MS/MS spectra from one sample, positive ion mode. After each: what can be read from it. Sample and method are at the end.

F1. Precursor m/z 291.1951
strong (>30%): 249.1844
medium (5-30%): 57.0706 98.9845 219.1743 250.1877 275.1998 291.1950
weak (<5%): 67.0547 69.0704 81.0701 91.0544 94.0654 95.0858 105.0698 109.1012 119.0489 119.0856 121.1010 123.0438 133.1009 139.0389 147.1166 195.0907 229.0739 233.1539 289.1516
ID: Composition C18H27O3+; not identified further. Estimated probability 1.00. Retention time: 44.6 min.
Assigned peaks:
- 291.1950 C18H27O3+ precursor
- 249.1844 C16H25O2+ (C2H2O lost)
- 219.1743 C15H23O+ (C3H4O2 lost)
- 139.0389 C7H7O3+
- 81.0701 C6H9+
- 57.0706 C4H9+

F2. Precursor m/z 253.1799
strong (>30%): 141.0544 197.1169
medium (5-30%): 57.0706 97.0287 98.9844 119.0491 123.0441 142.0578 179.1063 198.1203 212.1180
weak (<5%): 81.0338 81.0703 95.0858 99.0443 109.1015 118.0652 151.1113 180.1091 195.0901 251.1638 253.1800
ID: Likely formula C15H24O3 ([M+H]+, ion C15H25O3+). Estimated probability 0.92. Retention time: 44.6 min.
Assigned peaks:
- 253.1800 C15H25O3+ precursor
- 197.1169 C11H17O3+ (C4H8 lost)
- 179.1063 C11H15O2+ (C4H10O lost)
- 141.0544 C7H9O3+
- 123.0441 C7H7O2+
- 119.0491 C8H7O+
- 97.0287 C5H5O2+
- 57.0706 C4H9+
Possible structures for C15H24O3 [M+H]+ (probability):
- 0.07 5,7-ditert-butyl-8-oxabicyclo[3.2.1]octane-3,6-dione, CC(C)(C)C1C(=O)C2(C(C)(C)C)CC(=O)CC1O2
- 0.04 CC(C)(C)CC(=O)C=CC=CC(=O)OC(C)(C)C (in silico)
- 0.89 none of these

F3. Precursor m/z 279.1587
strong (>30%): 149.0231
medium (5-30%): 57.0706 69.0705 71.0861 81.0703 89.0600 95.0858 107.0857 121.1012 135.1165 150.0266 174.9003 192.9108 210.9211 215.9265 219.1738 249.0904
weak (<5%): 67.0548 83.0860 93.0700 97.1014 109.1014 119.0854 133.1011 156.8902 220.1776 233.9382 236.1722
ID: Likely formula C16H22O4 ([M+H]+, ion C16H23O4+). Likely class: Benzene and substituted derivatives. Estimated probability 0.98. Retention time: 44.8 min.
Assigned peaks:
- 149.0231 C8H5O3+
- 135.1165 C10H15+
- 121.1012 C9H13+
- 109.1014 C8H13+
- 107.0857 C8H11+
- 95.0858 C7H11+
- 93.0700 C7H9+
- 83.0860 C6H11+
- 81.0703 C6H9+
- 71.0861 C5H11+
- 69.0705 C5H9+
- 67.0548 C5H7+
- 57.0706 C4H9+
Possible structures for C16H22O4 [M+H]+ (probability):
- 0.18 Dibutyl phthalate, CCCCOC(=O)c1ccccc1C(=O)OCCCC
- 0.06 Diisobutyl phthalate, CC(C)COC(=O)c1ccccc1C(=O)OCC(C)C
- 0.03 MEHP, CCCCC(CC)COC(=O)c1ccccc1C(=O)O
- 0.73 none of these

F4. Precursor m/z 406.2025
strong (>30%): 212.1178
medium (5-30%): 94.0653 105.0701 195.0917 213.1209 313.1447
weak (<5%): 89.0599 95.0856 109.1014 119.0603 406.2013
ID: Composition C26H24N5+; not identified further. Likely class: Benzene and substituted derivatives. Estimated probability 0.98. Retention time: 44.8 min.
Assigned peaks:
- 406.2013 C26H24N5+ precursor
- 313.1447 C20H17N4+ (C6H7N lost)
- 212.1178 C13H14N3+
- 195.0917 C13H11N2+
- 119.0603 C7H7N2+
- 105.0701 C8H9+
- 94.0653 C6H8N+

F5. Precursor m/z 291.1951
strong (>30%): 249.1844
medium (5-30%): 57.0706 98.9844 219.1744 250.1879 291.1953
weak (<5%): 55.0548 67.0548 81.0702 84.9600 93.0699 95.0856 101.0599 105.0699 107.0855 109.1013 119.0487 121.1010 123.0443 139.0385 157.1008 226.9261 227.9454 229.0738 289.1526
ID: Composition C18H27O3+; not identified further. Estimated probability 1.00. Retention time: 44.8 min.
Assigned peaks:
- 291.1953 C18H27O3+ precursor
- 249.1844 C16H25O2+ (C2H2O lost)
- 219.1744 C15H23O+ (C3H4O2 lost)
- 81.0702 C6H9+
- 57.0706 C4H9+

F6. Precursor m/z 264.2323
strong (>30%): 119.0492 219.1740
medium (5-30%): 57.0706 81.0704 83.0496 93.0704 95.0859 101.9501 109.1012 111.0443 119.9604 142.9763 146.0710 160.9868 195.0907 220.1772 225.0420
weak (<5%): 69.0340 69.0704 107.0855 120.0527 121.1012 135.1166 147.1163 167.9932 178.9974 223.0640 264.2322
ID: Composition C17H30NO+; not identified further. Estimated probability 0.92. Retention time: 44.9 min.
Assigned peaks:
- 264.2322 C17H30NO+ precursor
- 219.1740 C15H23O+ (C2H7N lost)
- 121.1012 C9H13+
- 119.0492 C8H7O+
- 109.1012 C8H13+
- 95.0859 C7H11+
- 93.0704 C7H9+
- 83.0496 C5H7O+
- 81.0704 C6H9+
- 57.0706 C4H9+

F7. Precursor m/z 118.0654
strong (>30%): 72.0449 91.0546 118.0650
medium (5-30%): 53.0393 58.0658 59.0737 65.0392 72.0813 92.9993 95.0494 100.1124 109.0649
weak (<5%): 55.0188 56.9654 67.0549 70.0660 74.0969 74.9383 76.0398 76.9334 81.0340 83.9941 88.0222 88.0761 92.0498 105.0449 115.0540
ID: Composition C8H8N+; not identified further. Estimated probability 0.90. Retention time: 44.8 min.
Assigned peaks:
- 118.0650 C8H8N+ precursor
- 91.0546 C7H7+ (HCN lost)
- 65.0392 C5H5+ (C3H3N lost)
- 53.0393 C4H5+ (C4H3N lost)

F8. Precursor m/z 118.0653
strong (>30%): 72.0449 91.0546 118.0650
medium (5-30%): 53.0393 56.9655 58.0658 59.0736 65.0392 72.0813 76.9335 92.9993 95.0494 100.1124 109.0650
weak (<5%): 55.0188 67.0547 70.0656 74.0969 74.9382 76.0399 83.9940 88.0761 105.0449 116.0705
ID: Composition C8H8N+; not identified further. Estimated probability 0.90. Retention time: 45.0 min.
Assigned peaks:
- 118.0650 C8H8N+ precursor
- 91.0546 C7H7+ (HCN lost)
- 65.0392 C5H5+ (C3H3N lost)
- 53.0393 C4H5+ (C4H3N lost)

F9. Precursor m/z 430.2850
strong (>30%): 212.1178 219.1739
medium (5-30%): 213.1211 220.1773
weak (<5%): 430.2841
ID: Best ion formula, uncertain: C28H36N3O+. Estimated probability 0.63. Retention time: 44.9 min.
Assigned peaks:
- 430.2841 C28H36N3O+ precursor
- 219.1739 C15H23O+
- 212.1178 C13H14N3+
Possible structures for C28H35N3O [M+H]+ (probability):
- 0.13 CC(C)(C)c1cc(CNC(=Nc2ccccc2)Nc2ccccc2)cc(C(C)(C)C)c1O (in silico)
- 0.87 none of these

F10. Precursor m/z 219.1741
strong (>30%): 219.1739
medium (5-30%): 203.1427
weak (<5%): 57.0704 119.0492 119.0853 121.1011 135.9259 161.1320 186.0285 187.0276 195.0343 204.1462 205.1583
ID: Composition C15H23O+; not identified further. Possibly formed in the source. Estimated probability 1.00. Retention time: 44.8 min.
Assigned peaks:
- 219.1739 C15H23O+ precursor
- 205.1583 C14H21O+ (CH2 lost)
- 203.1427 C14H19O+ (CH4 lost)
- 161.1320 C12H17+ (C3H6O lost)
- 121.1011 C9H13+ (C6H10O lost)
- 119.0853 C9H11+
- 119.0492 C8H7O+
- 57.0704 C4H9+

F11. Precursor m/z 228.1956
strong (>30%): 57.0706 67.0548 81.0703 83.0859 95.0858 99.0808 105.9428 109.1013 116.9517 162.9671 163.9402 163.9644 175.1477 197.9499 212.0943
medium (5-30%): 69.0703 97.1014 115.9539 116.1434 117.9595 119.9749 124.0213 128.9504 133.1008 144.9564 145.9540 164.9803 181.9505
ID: Composition C13H26NO2+; not identified further. Estimated probability 0.99. Retention time: 44.7 min.
Assigned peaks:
- 175.1477 C13H19+ (2 H2O + NH3 lost)
- 133.1008 C10H13+ (C3H13NO2 lost)
- 116.1434 C7H18N+
- 109.1013 C8H13+
- 99.0808 C6H11O+
- 97.1014 C7H13+
- 95.0858 C7H11+
- 83.0859 C6H11+
- 81.0703 C6H9+
- 69.0703 C5H9+
- 67.0548 C5H7+
- 57.0706 C4H9+

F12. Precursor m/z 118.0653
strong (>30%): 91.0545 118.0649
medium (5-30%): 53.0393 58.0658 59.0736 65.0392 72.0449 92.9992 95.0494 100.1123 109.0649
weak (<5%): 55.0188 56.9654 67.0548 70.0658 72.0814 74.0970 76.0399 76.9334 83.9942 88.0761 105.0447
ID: Composition C8H8N+; not identified further. Estimated probability 0.90. Retention time: 44.6 min.
Assigned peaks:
- 118.0649 C8H8N+ precursor
- 91.0545 C7H7+ (HCN lost)
- 65.0392 C5H5+ (C3H3N lost)
- 53.0393 C4H5+ (C4H3N lost)

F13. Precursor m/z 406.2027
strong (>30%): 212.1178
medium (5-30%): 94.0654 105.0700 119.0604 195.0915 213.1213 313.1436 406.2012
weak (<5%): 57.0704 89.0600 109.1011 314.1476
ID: Composition C26H24N5+; not identified further. Likely class: Benzene and substituted derivatives. Estimated probability 0.98. Retention time: 45.0 min.
Assigned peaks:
- 406.2012 C26H24N5+ precursor
- 212.1178 C13H14N3+
- 195.0915 C13H11N2+
- 119.0604 C7H7N2+
- 105.0700 C8H9+
- 94.0654 C6H8N+

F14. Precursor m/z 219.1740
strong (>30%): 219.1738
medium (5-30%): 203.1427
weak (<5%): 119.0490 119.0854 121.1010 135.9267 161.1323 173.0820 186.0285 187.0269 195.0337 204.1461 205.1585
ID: Composition C15H23O+; not identified further. Possibly formed in the source. Estimated probability 1.00. Retention time: 44.6 min.
Assigned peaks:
- 219.1738 C15H23O+ precursor
- 205.1585 C14H21O+ (CH2 lost)
- 203.1427 C14H19O+ (CH4 lost)
- 161.1323 C12H17+ (C3H6O lost)
- 121.1010 C9H13+ (C6H10O lost)
- 119.0854 C9H11+
- 119.0490 C8H7O+

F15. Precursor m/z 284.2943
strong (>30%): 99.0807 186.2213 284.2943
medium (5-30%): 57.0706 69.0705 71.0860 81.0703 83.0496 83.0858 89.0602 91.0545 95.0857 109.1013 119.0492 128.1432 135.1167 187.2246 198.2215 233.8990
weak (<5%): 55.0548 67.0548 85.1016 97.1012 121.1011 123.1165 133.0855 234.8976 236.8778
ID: Likely formula C18H37NO ([M+H]+, ion C18H38NO+). Estimated probability 0.93. Retention time: 44.8 min.
Assigned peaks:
- 284.2943 C18H38NO+ precursor
- 198.2215 C13H28N+ (C5H10O lost)
- 186.2213 C12H28N+ (C6H10O lost)
- 135.1167 C10H15+
- 128.1432 C8H18N+
- 123.1165 C9H15+
- 121.1011 C9H13+
- 109.1013 C8H13+
- 99.0807 C6H11O+
- 97.1012 C7H13+
- 95.0857 C7H11+
- 83.0858 C6H11+
- 83.0496 C5H7O+
- 81.0703 C6H9+
- 71.0860 C5H11+
- 69.0705 C5H9+
- 67.0548 C5H7+
- 57.0706 C4H9+
- 55.0548 C4H7+

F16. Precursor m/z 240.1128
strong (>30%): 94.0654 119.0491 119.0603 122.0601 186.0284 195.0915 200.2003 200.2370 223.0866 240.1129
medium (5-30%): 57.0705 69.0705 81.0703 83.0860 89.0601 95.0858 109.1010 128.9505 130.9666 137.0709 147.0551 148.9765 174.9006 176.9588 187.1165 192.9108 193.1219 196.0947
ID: Composition C14H14N3O+; not identified further. Estimated probability 0.99. Retention time: 44.7 min.
Assigned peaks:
- 240.1129 C14H14N3O+ precursor
- 223.0866 C14H11N2O+ (NH3 lost)
- 195.0915 C13H11N2+ (CH3NO lost)
- 147.0551 C8H7N2O+ (C6H7N lost)
- 137.0709 C7H9N2O+
- 122.0601 C7H8NO+
- 119.0603 C7H7N2+
- 119.0491 C8H7O+
- 94.0654 C6H8N+
- 81.0703 C6H9+
- 69.0705 C5H9+
- 57.0705 C4H9+

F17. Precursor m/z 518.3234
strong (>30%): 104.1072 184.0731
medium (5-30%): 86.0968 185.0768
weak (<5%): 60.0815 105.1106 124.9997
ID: [M+H]+ of LPC 18:3, C26H48NO7P (rule-based lipid annotation). Double-bond position and branching are not determined. Retention time: 44.8 min.
Assigned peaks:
- 184.0731 C5H15NO4P+
- 104.1072 C5H14NO+
- 86.0968 C5H12N+

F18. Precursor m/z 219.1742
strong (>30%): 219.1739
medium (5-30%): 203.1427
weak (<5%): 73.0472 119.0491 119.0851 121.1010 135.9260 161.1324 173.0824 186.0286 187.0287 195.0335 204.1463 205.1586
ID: Composition C15H23O+; not identified further. Estimated probability 0.94. Retention time: 45.0 min.
Assigned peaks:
- 219.1739 C15H23O+ precursor
- 205.1586 C14H21O+ (CH2 lost)
- 203.1427 C14H19O+ (CH4 lost)
- 161.1324 C12H17+ (C3H6O lost)
- 121.1010 C9H13+ (C6H10O lost)
- 119.0851 C9H11+
- 119.0491 C8H7O+
Possible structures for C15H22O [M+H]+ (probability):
- 0.06 CC=CC1CC=C2C(CCC(C)C2C=O)C1
- 0.06 C=C1CC2OC2C(C)=CCC2C1CC2(C)C
- 0.05 C=C(C)C1(CCC=C=O)CCC(C)=CC1C
- 0.83 none of these

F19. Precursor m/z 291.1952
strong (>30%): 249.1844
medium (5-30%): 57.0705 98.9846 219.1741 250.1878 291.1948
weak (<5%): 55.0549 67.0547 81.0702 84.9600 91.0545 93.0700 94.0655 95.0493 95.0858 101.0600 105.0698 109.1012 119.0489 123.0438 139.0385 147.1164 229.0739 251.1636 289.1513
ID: Composition C18H27O3+; not identified further. Estimated probability 1.00. Retention time: 45.0 min.
Assigned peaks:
- 291.1948 C18H27O3+ precursor
- 249.1844 C16H25O2+ (C2H2O lost)
- 219.1741 C15H23O+ (C3H4O2 lost)
- 95.0858 C7H11+
- 57.0705 C4H9+

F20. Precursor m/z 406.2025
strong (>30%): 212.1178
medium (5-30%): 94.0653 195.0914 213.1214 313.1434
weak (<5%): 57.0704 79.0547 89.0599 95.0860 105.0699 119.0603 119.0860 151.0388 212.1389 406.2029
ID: Composition C26H24N5+; not identified further. Likely class: Benzene and substituted derivatives. Estimated probability 0.98. Retention time: 44.6 min.
Assigned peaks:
- 406.2029 C26H24N5+ precursor
- 212.1178 C13H14N3+
- 195.0914 C13H11N2+
- 119.0603 C7H7N2+
- 105.0699 C8H9+
- 94.0653 C6H8N+

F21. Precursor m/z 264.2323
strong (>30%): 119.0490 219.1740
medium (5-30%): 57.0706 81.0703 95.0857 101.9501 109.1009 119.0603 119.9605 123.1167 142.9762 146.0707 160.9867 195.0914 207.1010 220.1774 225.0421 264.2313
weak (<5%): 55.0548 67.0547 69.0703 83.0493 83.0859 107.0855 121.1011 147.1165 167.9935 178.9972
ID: Composition C17H30NO+; not identified further. Likely class: Benzene and substituted derivatives. Estimated probability 0.92. Retention time: 44.6 min.
Assigned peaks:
- 264.2313 C17H30NO+ precursor
- 219.1740 C15H23O+ (C2H7N lost)
- 123.1167 C9H15+
- 121.1011 C9H13+
- 119.0490 C8H7O+
- 109.1009 C8H13+
- 95.0857 C7H11+
- 83.0493 C5H7O+
- 81.0703 C6H9+
- 69.0703 C5H9+
- 67.0547 C5H7+
- 57.0706 C4H9+

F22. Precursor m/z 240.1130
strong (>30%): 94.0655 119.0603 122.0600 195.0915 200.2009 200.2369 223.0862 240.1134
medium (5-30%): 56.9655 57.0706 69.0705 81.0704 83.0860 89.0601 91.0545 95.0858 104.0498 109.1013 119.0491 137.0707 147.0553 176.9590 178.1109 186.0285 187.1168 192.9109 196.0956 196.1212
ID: Likely formula C14H13N3O ([M+H]+, ion C14H14N3O+). Estimated probability 0.92. Retention time: 44.9 min.
Assigned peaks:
- 240.1134 C14H14N3O+ precursor
- 223.0862 C14H11N2O+ (NH3 lost)
- 195.0915 C13H11N2+ (CH3NO lost)
- 147.0553 C8H7N2O+ (C6H7N lost)
- 137.0707 C7H9N2O+
- 122.0600 C7H8NO+
- 119.0603 C7H7N2+
- 119.0491 C8H7O+
- 104.0498 C7H6N+
- 94.0655 C6H8N+
- 91.0545 C7H7+
- 81.0704 C6H9+
- 69.0705 C5H9+
- 57.0706 C4H9+

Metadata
Source: Nelumbo nucifera
Acquired on: Q Exactive
Study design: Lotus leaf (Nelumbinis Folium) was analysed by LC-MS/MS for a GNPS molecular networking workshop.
Sample: material: leaf; method: Q Exactive
Project: Workshop molecular network
